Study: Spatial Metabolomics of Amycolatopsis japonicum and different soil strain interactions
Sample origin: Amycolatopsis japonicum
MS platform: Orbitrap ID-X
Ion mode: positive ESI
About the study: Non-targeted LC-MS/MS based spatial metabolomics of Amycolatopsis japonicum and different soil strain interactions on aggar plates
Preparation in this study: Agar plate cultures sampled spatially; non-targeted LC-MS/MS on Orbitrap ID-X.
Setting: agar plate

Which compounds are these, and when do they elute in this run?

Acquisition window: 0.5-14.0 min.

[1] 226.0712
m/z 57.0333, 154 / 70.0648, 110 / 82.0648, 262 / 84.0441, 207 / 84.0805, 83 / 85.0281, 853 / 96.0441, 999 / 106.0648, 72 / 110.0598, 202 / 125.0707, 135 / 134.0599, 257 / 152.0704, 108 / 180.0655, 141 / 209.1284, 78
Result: Ion formula C10H12NO5+; adduct and structure open. Confidence 0.99. RT 1.1 min.
Peaks:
57.0333: C3H5O+
70.0648: C4H8N+
82.0648: C5H8N+
84.0441: C4H6NO+
85.0281: C4H5O2+
96.0441: C5H6NO+
106.0648: C7H8N+
110.0598: C6H8NO+
134.0599: C8H8NO+ (C2H4O4 lost)
152.0704: C8H10NO2+ (C2H2O3 lost)
180.0655: C9H10NO3+ (CH2O2 lost)

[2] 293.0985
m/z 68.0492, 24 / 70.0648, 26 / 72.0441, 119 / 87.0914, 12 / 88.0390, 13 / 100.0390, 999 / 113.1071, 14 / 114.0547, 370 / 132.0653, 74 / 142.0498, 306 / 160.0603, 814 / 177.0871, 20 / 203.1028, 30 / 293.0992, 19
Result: EDDS, C10H16N2O8, [M+H]+, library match (level 2). SMILES O=C(O)CC(NCCNC(CC(=O)O)C(=O)O)C(=O)O. (Organic acids and derivatives / Carboxylic acids and derivatives). RT 0.8 min.
Peaks:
68.0492: C4H6N+
70.0648: C4H8N+
72.0441: C3H6NO+
87.0914: C4H11N2+
88.0390: C3H6NO2+
100.0390: C4H6NO2+
113.1071: C6H13N2+
114.0547: C5H8NO2+
132.0653: C5H10NO3+
142.0498: C6H8NO3+
160.0603: C6H10NO4+ from *CCNC(CC(=O)O)C(=O)O
177.0871: C6H13N2O4+ from *NCCNC(CC(=O)O)C(=O)O
203.1028: C8H15N2O4+ (C2H2O4 lost)
293.0992: C10H17N2O8+ precursor

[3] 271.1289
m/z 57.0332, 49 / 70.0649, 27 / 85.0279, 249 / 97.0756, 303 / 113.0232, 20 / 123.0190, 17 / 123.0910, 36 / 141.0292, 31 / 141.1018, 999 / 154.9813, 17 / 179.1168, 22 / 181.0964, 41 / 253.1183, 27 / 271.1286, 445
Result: Ion formula C12H19N2O5+; adduct and structure open. Class: Carboxylic acids and derivatives. Confidence 0.98. RT 1.2 min.
Peaks:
57.0332: C3H5O+
85.0279: C4H5O2+
97.0756: C5H9N2+
141.1018: C7H13N2O+
181.0964: C9H13N2O2+ (C3H6O3 lost)
271.1286: C12H19N2O5+ precursor

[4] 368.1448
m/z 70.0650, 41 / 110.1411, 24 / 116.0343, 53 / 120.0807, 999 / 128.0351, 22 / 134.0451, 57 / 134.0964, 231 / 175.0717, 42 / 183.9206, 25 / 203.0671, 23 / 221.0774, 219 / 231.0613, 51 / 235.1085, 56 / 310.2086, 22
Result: Ion C16H22N3O7+, likely [M+H]+ of C16H21N3O7; structure open. Class: Carboxylic acids and derivatives. Confidence 0.99. RT 1.2 min.
Ranked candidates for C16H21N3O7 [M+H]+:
Phe-Ser-Asp, NC(Cc1ccccc1)C(=O)NC(CO)C(=O)NC(CC(=O)O)C(=O)O (0.06)
NC(Cc1ccccc1)C(=O)NC(CNC(CC(=O)O)C(=O)O)C(=O)O (in silico) (0.05)
other (0.89)
Peaks:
70.0650: C4H8N+
116.0343: C4H6NO3+
120.0807: C8H10N+
134.0451: C4H8NO4+
134.0964: C9H12N+
175.0717: C6H11N2O4+
231.0613: C8H11N2O6+

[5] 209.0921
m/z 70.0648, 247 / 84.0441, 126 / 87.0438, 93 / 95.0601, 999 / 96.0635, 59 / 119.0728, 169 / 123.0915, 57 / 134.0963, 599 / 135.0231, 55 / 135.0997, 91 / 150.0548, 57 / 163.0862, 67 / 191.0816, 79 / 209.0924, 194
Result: Ion C10H13N2O3+, likely [M+H]+ of C10H12N2O3; structure open. Confidence 0.81. RT 1.1 min.
Peaks:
70.0648: C4H8N+
84.0441: C4H6NO+
87.0438: C4H7O2+
95.0601: C5H7N2+
119.0728: C8H9N+•
123.0915: C7H11N2+ (C3H2O3 lost)
134.0963: C9H12N+ (CHNO3 lost)
150.0548: C8H8NO2+ (C2H5NO lost)
163.0862: C9H11N2O+ (CH2O2 lost)
191.0816: C10H11N2O2+ (H2O lost)
209.0924: C10H13N2O3+ precursor

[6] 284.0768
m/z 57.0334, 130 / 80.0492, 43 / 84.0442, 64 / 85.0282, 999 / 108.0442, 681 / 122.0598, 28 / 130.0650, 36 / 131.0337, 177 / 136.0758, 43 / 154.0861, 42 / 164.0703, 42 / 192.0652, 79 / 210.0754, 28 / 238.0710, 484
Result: Ion formula C12H14NO7+; adduct and structure open. Confidence 0.99. RT 1.2 min.
Peaks:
57.0334: C3H5O+
80.0492: C5H6N+
84.0442: C4H6NO+
85.0282: C4H5O2+
108.0442: C6H6NO+
131.0337: C5H7O4+
136.0758: C8H10NO+
154.0861: C8H12NO2+
164.0703: C9H10NO2+
192.0652: C10H10NO3+ (C2H4O4 lost)
238.0710: C11H12NO5+ (CH2O2 lost)

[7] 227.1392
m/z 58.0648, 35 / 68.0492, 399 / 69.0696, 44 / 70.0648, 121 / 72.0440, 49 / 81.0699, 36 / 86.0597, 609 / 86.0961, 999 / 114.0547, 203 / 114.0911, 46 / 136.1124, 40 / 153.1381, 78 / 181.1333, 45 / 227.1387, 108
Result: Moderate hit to cyclo(L-Leu-L-4-Hyp), CC(C)CC1NC(=O)C2CC(O)CN2C1=O; C11H18N2O3 as [M+H]+. The formula is firmer than the structure. Belongs to Organic acids and derivatives / Carboxylic acids and derivatives. RT 0.7 min.
Peaks:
58.0648: C3H8N+
68.0492: C4H6N+
69.0696: C5H9+
70.0648: C4H8N+
72.0440: C3H6NO+
81.0699: C6H9+
86.0597: C4H8NO+
86.0961: C5H12N+
114.0547: C5H8NO2+
114.0911: C6H12NO+
136.1124: C9H14N+ (C2H5NO3 lost)
153.1381: C9H17N2+ (C2H2O3 lost)
181.1333: C10H17N2O+ (CH2O2 lost)
227.1387: C11H19N2O3+ precursor

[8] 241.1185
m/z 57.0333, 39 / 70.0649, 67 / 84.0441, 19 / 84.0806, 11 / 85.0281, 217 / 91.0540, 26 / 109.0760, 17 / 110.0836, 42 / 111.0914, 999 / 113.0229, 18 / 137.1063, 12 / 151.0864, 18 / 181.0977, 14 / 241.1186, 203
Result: Ion formula C11H17N2O4+; adduct and structure open. Class: Carboxylic acids and derivatives. Confidence 0.98. RT 1.3 min.
Ranked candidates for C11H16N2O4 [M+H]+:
Cc1nc(C)n(C(CCC(=O)O)C(=O)O)c1C (in silico) (0.10)
other (0.90)
Peaks:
70.0649: C4H8N+
85.0281: C4H5O2+
111.0914: C6H11N2+
241.1186: C11H17N2O4+ precursor

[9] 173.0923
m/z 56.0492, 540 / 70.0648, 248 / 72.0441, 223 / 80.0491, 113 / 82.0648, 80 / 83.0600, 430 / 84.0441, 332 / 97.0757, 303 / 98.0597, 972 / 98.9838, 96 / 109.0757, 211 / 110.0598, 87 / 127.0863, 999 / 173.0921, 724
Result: Ion formula C7H13N2O3+; adduct and structure open. Confidence 0.98. RT 0.9 min.
Peaks:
56.0492: C3H6N+
70.0648: C4H8N+
72.0441: C3H6NO+
80.0491: C5H6N+ (C2H7NO3 lost)
82.0648: C5H8N+ (C2H5NO3 lost)
83.0600: C4H7N2+ (C3H6O3 lost)
84.0441: C4H6NO+ (C3H7NO2 lost)
97.0757: C5H9N2+ (C2H4O3 lost)
98.0597: C5H8NO+ (C2H5NO2 lost)
109.0757: C6H9N2+ (CH2O2 + H2O lost)
110.0598: C6H8NO+ (CH5NO2 lost)
127.0863: C6H11N2O+ (CH2O2 lost)
173.0921: C7H13N2O3+ precursor

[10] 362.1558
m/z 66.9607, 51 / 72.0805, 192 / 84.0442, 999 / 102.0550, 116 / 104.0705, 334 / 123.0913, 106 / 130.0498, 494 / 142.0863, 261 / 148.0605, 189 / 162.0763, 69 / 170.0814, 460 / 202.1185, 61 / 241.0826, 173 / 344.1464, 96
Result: Ion C14H24N3O8+, likely [M+H]+ of C14H23N3O8; structure open. Class: Carboxylic acids and derivatives. Confidence 0.98. RT 1.3 min.
Peaks:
72.0805: C4H10N+
84.0442: C4H6NO+
102.0550: C4H8NO2+
104.0705: C4H10NO2+
123.0913: C7H11N2+
130.0498: C5H8NO3+
142.0863: C7H12NO2+
148.0605: C5H10NO4+
162.0763: C6H12NO4+
170.0814: C8H12NO3+
202.1185: C8H16N3O3+

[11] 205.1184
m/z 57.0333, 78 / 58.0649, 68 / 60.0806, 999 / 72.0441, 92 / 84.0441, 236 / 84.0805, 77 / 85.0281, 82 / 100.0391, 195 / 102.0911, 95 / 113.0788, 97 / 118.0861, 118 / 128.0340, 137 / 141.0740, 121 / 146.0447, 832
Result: Ion formula C8H17N2O4+; adduct and structure open. Confidence 0.98. RT 0.8 min.
Peaks:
57.0333: C3H5O+
58.0649: C3H8N+
60.0806: C3H10N+
72.0441: C3H6NO+
84.0441: C4H6NO+
84.0805: C5H10N+
85.0281: C4H5O2+
100.0391: C4H6NO2+
102.0911: C5H12NO+
118.0861: C5H12NO2+ (C3H5NO2 lost)
128.0340: C5H6NO3+ (C3H11NO lost)
146.0447: C5H8NO4+ (C3H9N lost)

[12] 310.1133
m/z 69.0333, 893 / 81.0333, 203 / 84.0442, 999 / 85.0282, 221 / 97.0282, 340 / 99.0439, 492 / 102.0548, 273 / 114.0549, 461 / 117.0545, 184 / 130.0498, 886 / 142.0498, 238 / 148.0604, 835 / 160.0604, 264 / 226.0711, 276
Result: Ion C11H20NO9+, likely [M+H]+ of C11H19NO9; structure open. Class: Carboxylic acids and derivatives. Confidence 0.99. RT 0.8 min.
Ranked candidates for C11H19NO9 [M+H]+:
O=C(O)CCC(NCC(=O)C(O)C(O)C(O)CO)C(=O)O (0.35)
other (0.65)
Peaks:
69.0333: C4H5O+
81.0333: C5H5O+
84.0442: C4H6NO+
85.0282: C4H5O2+
97.0282: C5H5O2+
99.0439: C5H7O2+
102.0548: C4H8NO2+
114.0549: C5H8NO2+
117.0545: C5H9O3+
130.0498: C5H8NO3+
142.0498: C6H8NO3+
148.0604: C5H10NO4+
160.0604: C6H10NO4+
226.0711: C10H12NO5+ (CH8O4 lost)

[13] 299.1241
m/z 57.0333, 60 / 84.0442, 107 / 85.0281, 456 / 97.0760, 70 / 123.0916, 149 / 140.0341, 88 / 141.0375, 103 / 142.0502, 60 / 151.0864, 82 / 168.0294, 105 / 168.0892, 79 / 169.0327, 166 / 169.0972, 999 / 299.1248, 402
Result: Ion formula C13H19N2O6+; adduct and structure open. Class: Carboxylic acids and derivatives. Confidence 1.00. RT 0.9 min.
Peaks:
57.0333: C3H5O+
84.0442: C4H6NO+
85.0281: C4H5O2+
97.0760: C5H9N2+
123.0916: C7H11N2+
140.0341: C6H6NO3+
142.0502: C6H8NO3+
151.0864: C8H11N2O+
168.0294: C7H6NO4+
169.0972: C8H13N2O2+
299.1248: C13H19N2O6+ precursor

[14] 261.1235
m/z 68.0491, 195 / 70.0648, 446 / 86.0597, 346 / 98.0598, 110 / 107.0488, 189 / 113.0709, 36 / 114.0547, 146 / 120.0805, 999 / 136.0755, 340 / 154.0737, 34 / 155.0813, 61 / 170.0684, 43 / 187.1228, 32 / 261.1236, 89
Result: Ion formula C14H17N2O3+; adduct and structure open. Class: Carboxylic acids and derivatives. Confidence 1.00. RT 0.6 min.
Peaks:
68.0491: C4H6N+
70.0648: C4H8N+
86.0597: C4H8NO+
98.0598: C5H8NO+
107.0488: C7H7O+
114.0547: C5H8NO2+
120.0805: C8H10N+
136.0755: C8H10NO+
155.0813: C7H11N2O2+
261.1236: C14H17N2O3+ precursor

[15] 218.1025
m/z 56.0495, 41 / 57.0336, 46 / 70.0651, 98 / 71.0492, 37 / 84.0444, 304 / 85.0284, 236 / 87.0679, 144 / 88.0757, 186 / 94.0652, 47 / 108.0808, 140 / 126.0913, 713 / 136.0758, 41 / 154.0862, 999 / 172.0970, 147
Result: Ion C9H16NO5+, likely [M+H]+ of C9H15NO5; structure open. Class: Carboxylic acids and derivatives. Confidence 0.96. RT 0.9 min.
Ranked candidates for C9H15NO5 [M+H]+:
CC(=O)C(C)NC(CCC(=O)O)C(=O)O (in silico) (0.18)
other (0.82)
Peaks:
56.0495: C3H6N+
57.0336: C3H5O+
70.0651: C4H8N+
84.0444: C4H6NO+
85.0284: C4H5O2+
88.0757: C4H10NO+
94.0652: C6H8N+
108.0808: C7H10N+
126.0913: C7H12NO+ (C2H4O4 lost)
136.0758: C8H10NO+ (CH6O4 lost)
154.0862: C8H12NO2+ (CH2O2 + H2O lost)
172.0970: C8H14NO3+ (CH2O2 lost)

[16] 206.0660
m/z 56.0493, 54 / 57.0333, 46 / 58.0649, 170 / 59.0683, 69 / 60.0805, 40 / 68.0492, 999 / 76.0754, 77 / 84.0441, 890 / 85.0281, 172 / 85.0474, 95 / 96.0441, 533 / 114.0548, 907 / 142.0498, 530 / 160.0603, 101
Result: Ion C7H12NO6+, likely [M+H]+ of C7H11NO6; structure open. Class: Carboxylic acids and derivatives. Confidence 0.99. RT 0.9 min.
Ranked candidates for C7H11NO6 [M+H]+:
2-(carboxymethylamino)pentanedioic acid, O=C(O)CCC(NCC(=O)O)C(=O)O (0.49)
other (0.51)
Peaks:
56.0493: C3H6N+
57.0333: C3H5O+
58.0649: C3H8N+
68.0492: C4H6N+
76.0754: C3H10NO+
84.0441: C4H6NO+
85.0281: C4H5O2+
96.0441: C5H6NO+
114.0548: C5H8NO2+ (C2H4O4 lost)
142.0498: C6H8NO3+ (CH2O2 + H2O lost)
160.0603: C6H10NO4+ (CH2O2 lost)

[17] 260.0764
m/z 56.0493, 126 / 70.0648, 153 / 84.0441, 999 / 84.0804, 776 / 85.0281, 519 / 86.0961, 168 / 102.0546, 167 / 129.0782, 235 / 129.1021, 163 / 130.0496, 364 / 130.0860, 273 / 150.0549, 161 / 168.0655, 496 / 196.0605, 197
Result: Ion C10H14NO7+, likely [M+H]+ of C10H13NO7; structure open. Confidence 0.81. RT 0.9 min.
Peaks:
56.0493: C3H6N+
70.0648: C4H8N+
84.0441: C4H6NO+
84.0804: C5H10N+
85.0281: C4H5O2+
102.0546: C4H8NO2+
130.0496: C5H8NO3+
130.0860: C6H12NO2+
150.0549: C8H8NO2+
168.0655: C8H10NO3+ (C2H4O4 lost)
196.0605: C9H10NO4+ (CH2O2 + H2O lost)
